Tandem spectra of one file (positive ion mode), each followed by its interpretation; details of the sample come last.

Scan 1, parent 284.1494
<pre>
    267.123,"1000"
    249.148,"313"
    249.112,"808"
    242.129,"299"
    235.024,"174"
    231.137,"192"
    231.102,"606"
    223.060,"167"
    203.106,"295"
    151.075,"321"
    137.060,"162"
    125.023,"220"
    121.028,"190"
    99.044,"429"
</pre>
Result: The ion is C14H22NO5+. It comes off at 281 s.
Peaks: 267.123 C14H19O5+ (loss of NH3); 249.112 C14H17O4+ (loss of H2O + NH3); 231.102 C14H15O3+ (loss of 2 H2O + NH3); 203.106 C13H15O2+ (loss of CH7NO3); 151.075 C9H11O2+; 137.060 C8H9O2+; 125.023 C6H5O3+; 121.028 C7H5O2+; 99.044 C5H7O2+

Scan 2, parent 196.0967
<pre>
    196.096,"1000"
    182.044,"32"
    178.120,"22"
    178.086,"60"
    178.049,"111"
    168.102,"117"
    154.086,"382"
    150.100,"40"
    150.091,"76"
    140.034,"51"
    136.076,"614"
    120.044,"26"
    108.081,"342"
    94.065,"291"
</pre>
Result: The ion is C10H14NO3+. It comes off at 275 s.
Peaks: 196.096 C10H14NO3+ (precursor); 178.086 C10H12NO2+ (loss of H2O); 168.102 C9H14NO2+ (loss of CO); 154.086 C8H12NO2+ (loss of C2H2O); 150.091 C9H12NO+ (loss of CH2O2); 140.034 C6H6NO3+ (loss of C4H8); 136.076 C8H10NO+ (loss of C2H4O2); 120.044 C7H6NO+ (loss of C3H8O2); 108.081 C7H10N+ (loss of C3H4O3); 94.065 C6H8N+

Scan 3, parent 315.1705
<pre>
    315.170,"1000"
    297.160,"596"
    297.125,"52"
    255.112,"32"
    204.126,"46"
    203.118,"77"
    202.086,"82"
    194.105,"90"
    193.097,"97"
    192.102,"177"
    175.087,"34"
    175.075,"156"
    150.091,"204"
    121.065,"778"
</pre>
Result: Ion C18H23N2O3+, likely [M+H]+ of C18H22N2O3; structure open. It comes off at 281 s.
Peaks: 315.170 C18H23N2O3+ (precursor); 297.160 C18H21N2O2+ (loss of H2O); 255.112 C15H15N2O2+ (loss of C3H8O); 203.118 C12H15N2O+; 202.086 C12H12NO2+; 194.105 C10H14N2O2+•; 193.097 C10H13N2O2+; 192.102 C11H14NO2+; 175.087 C10H11N2O+; 175.075 C11H11O2+; 150.091 C9H12NO+; 121.065 C8H9O+

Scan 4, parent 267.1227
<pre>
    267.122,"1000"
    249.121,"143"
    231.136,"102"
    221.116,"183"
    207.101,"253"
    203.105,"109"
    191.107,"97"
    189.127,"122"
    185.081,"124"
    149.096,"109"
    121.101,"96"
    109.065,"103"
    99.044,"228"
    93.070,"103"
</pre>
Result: The ion is C14H19O5+. It comes off at 280 s.
Peaks: 267.122 C14H19O5+ (precursor); 221.116 C13H17O3+ (loss of CH2O2); 207.101 C12H15O3+ (loss of C2H4O2); 191.107 C12H15O2+ (loss of C2H4O3); 189.127 C13H17O+ (loss of CH2O4); 185.081 C9H13O4+ (loss of C5H6O); 149.096 C10H13O+; 109.065 C7H9O+; 99.044 C5H7O2+; 93.070 C7H9+

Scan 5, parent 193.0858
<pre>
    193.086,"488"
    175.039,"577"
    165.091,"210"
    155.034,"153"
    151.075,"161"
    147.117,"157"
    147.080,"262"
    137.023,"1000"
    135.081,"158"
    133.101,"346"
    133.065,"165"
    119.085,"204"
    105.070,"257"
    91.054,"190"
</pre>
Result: The ion is C11H13O3+. It comes off at 278 s.
Peaks: 193.086 C11H13O3+ (precursor); 165.091 C10H13O2+ (loss of CO); 151.075 C9H11O2+ (loss of C2H2O); 147.080 C10H11O+ (loss of CH2O2); 137.023 C7H5O3+ (loss of C4H8); 135.081 C9H11O+ (loss of C2H2O2); 133.065 C9H9O+ (loss of C2H4O2); 119.085 C9H11+ (loss of C2H2O3); 105.070 C8H9+ (loss of C3H4O3); 91.054 C7H7+

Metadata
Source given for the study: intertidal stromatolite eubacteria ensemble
Acquired on: Q Exactive
Preparation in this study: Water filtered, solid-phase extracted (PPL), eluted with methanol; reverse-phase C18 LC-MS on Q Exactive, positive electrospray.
Run details: material: pool water (dissolved organic matter); method: C18 reverse phase, positive ESI, Q Exactive; extract: methanol (100%); site: S8; setting: stromatolite barrage pool
Project: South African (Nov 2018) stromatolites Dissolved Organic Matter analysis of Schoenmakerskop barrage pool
